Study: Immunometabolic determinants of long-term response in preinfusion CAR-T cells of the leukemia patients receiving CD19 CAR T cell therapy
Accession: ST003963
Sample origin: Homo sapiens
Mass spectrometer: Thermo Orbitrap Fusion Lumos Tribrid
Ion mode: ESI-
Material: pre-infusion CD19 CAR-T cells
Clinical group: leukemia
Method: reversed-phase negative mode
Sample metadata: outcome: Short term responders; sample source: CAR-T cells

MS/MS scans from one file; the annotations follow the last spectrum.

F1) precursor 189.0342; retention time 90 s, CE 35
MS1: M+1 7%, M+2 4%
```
70.0295 ... 0.096 = C3H4NO-
74.0245 ... 1.000 = C2H4NO2-
78.9587 ... 0.176
99.0561 ... 0.274 = C4H7N2O-
100.9334 ... 0.052
100.9532 ... 0.063
111.0561 ... 0.410 = C5H7N2O-
143.0459 ... 0.659 = C5H7N2O3-
144.8975 ... 0.136
144.9227 ... 0.072
155.0460 ... 0.578 = C6H7N2O3-
160.8925 ... 0.118
189.0338 ... 0.136 = precursor
```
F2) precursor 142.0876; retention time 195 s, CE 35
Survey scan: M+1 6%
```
54.0346 ... 0.076 = C3H4N-
59.0672 ... 0.074
70.0659 ... 0.129 = C4H8N-
72.0451 ... 0.227 = C3H6NO-
78.9425 ... 0.068
81.0218 ... 0.088
82.0295 ... 0.216 = C4H4NO-
95.0630 ... 0.083
114.0919 ... 0.503 = C6H12NO-
123.9014 ... 0.110
124.0763 ... 1.000 = C7H10NO-
135.0150 ... 0.082
135.9131 ... 0.082
140.0716 ... 0.099
142.0870 ... 0.327 = precursor
```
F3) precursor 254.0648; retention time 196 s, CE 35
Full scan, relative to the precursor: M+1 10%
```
82.0295 ... 0.047 = C4H4NO-
114.0920 ... 0.048 = C6H12NO-
124.0764 ... 0.269 = C7H10NO-
142.0869 ... 0.170 = C7H12NO2-
168.0661 ... 0.094 = C8H10NO3-
186.0767 ... 1.000 = C8H12NO4-
```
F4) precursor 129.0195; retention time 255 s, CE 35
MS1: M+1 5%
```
52.0573 ... 0.053
57.0343 ... 0.089 = C3H5O-
58.0296 ... 0.078
68.9954 ... 0.062
71.9410 ... 0.047
84.9384 ... 0.072
85.0291 ... 1.000 = C4H5O2-
101.0241 ... 0.150 = C4H5O3-
129.0190 ... 0.227 = precursor
```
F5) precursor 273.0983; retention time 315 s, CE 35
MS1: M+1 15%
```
57.0342 ... 0.084 = C3H5O-
85.0654 ... 0.047 = C5H9O-
87.0083 ... 0.641 = C3H3O3-
92.9955 ... 0.044
99.0447 ... 0.393 = C5H7O2-
111.0447 ... 0.090 = C6H7O2-
129.0552 ... 1.000 = C6H9O3-
```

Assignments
F1 (189.0342): C6H9N2O3S-; most likely C6H10N2O3S as [M-H]-. No structure assigned. Class: Carboxylic acids and derivatives.
Structure candidates for C6H10N2O3S [M-H]-, most likely first: 2-[[(4R)-1,3-thiazolidine-4-carbonyl]amino]acetic acid, O=C(O)CNC(=O)C1CSCN1 (in silico) 0.23; other 0.77
F2 (142.0876): The ion is C7H12NO2-.
F3 (254.0648): C9H13NNaO6-; most likely C8H13NO4 as [M-H+HCOONa]-. No structure assigned. This ion alone may not settle the call.
F4 (129.0195): C5H5O4-; most likely C5H6O4 as [M-H]-. No structure assigned.
Structure candidates for C5H6O4 [M-H]-, most likely first: Itaconic acid, C=C(CC(=O)O)C(=O)O 0.13; Acetylpyruvic acid, CC(=O)CC(=O)C(=O)O 0.05; O=C1CCC(C(=O)O)O1 0.04; 4,5-Dioxopentanoic acid, O=CC(=O)CCC(=O)O 0.03; other 0.75
F5 (273.0983): Tentative composition C12H17O7-.
